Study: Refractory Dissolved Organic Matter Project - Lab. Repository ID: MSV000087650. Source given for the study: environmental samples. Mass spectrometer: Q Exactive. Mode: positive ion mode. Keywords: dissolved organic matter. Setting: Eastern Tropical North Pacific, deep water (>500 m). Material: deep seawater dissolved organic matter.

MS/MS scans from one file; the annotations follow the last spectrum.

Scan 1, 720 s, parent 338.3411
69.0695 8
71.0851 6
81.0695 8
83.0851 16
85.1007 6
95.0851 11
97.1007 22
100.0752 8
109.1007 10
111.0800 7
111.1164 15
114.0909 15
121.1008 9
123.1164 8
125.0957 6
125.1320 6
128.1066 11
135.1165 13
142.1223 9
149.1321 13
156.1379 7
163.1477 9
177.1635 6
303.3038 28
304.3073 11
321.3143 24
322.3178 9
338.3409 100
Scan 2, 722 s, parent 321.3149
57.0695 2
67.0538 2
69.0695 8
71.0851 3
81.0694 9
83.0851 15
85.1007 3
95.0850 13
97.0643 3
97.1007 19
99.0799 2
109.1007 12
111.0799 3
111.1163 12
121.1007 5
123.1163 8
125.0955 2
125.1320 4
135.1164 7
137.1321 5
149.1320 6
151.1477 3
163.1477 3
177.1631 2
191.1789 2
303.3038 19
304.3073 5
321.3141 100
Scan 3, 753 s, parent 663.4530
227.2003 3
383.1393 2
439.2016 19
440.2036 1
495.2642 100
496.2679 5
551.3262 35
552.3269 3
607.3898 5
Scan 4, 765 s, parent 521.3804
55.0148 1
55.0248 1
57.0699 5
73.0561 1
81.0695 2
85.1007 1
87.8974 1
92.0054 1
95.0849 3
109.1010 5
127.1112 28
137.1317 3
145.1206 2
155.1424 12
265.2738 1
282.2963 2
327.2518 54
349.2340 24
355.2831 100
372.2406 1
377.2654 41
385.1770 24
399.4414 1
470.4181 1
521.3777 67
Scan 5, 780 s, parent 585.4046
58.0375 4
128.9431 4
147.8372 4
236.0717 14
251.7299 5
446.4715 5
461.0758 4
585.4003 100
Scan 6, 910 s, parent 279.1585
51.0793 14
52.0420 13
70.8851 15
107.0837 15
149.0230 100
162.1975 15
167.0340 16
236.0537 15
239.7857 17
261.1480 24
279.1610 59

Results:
1 (338.3411): C22H44NO+; most likely C22H43NO as [M+H]+. No structure assigned.
Fragment ions: 338.3409 C22H44NO+ precursor; 321.3143 C22H41O+ (NH3 lost); 303.3038 C22H39+ (H2O + NH3 lost); 177.1635 C13H21+; 163.1477 C12H19+; 156.1379 C9H18NO+; 149.1321 C11H17+; 142.1223 C8H16NO+; 135.1165 C10H15+; 128.1066 C7H14NO+; 125.1320 C9H17+; 125.0957 C8H13O+; 123.1164 C9H15+; 121.1008 C9H13+; 114.0909 C6H12NO+; 111.1164 C8H15+; 111.0800 C7H11O+; 109.1007 C8H13+; 100.0752 C5H10NO+; 97.1007 C7H13+; 95.0851 C7H11+; 85.1007 C6H13+; 83.0851 C6H11+; 81.0695 C6H9+; 71.0851 C5H11+; 69.0695 C5H9+
2 (321.3149): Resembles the [M+H-H2O]+ spectrum of FA 18:1 (m/z 265.2526); the precursor differs by +C4H8. Ion formula C22H41O+. Suggests C4H8 more (longer chain). The scaffold is a hypothesis. Possibly an in-source product of 1.
Fragment ions: 321.3141 C22H41O+ precursor; 303.3038 C22H39+ (H2O lost); 191.1789 C14H23+; 177.1631 C13H21+; 163.1477 C12H19+; 151.1477 C11H19+; 149.1320 C11H17+; 137.1321 C10H17+; 135.1164 C10H15+; 125.1320 C9H17+; 125.0955 C8H13O+; 123.1163 C9H15+; 121.1007 C9H13+; 111.1163 C8H15+; 111.0799 C7H11O+; 109.1007 C8H13+; 99.0799 C6H11O+; 97.1007 C7H13+; 97.0643 C6H9O+; 95.0850 C7H11+; 85.1007 C6H13+; 83.0851 C6H11+; 81.0694 C6H9+; 71.0851 C5H11+; 69.0695 C5H9+; 67.0538 C5H7+; 57.0695 C4H9+
3 (663.4530): [M+H]+ of Tris(2,4-di-tert-butylphenyl)phosphate (C42H63O4P); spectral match. CC(C)(C)c1ccc(OP(=O)(Oc2ccc(C(C)(C)C)cc2C(C)(C)C)Oc2ccc(C(C)(C)C)cc2C(C)(C)C)c(C(C)(C)C)c1.
Fragment ions: 607.3898 C38H56O4P+ (C4H8 lost); 551.3262 C34H48O4P+; 495.2642 C30H40O4P+; 439.2016 C26H32O4P+; 383.1393 C22H24O4P+
4 (521.3804): C29H54NaO6+; most likely C29H54O6 as [M+Na]+. No structure assigned.
Fragment ions: 521.3777 C29H54NaO6+ precursor; 377.2654 C21H38NaO4+; 355.2831 C21H39O4+; 349.2340 C19H34NaO4+; 327.2518 C19H35O4+; 155.1424 C10H19O+; 127.1112 C8H15O+; 109.1010 C8H13+; 57.0699 C4H9+
5 (585.4046): No annotation.
6 (279.1585): C16H23O4+; most likely C16H22O4 as [M+H]+. No structure assigned. Likely class: Benzene and substituted derivatives.
Fragment ions: 279.1610 C16H23O4+ precursor; 261.1480 C16H21O3+ (H2O lost); 167.0340 C8H7O4+; 149.0230 C8H5O3+
Chance of each structure for C16H22O4 [M+H]+: Octyl hydrogen phthalate, CCCCCCCCOC(=O)c1ccccc1C(=O)O 30%; Diisobutyl phthalate, CC(C)COC(=O)c1ccccc1C(=O)OCC(C)C 5%; Dibutyl phthalate, CCCCOC(=O)c1ccccc1C(=O)OCCCC 4%; 2-Methyl butyl propyl phthalate, CCCOC(=O)c1ccccc1C(=O)OCC(C)CC 3%; not listed 58%
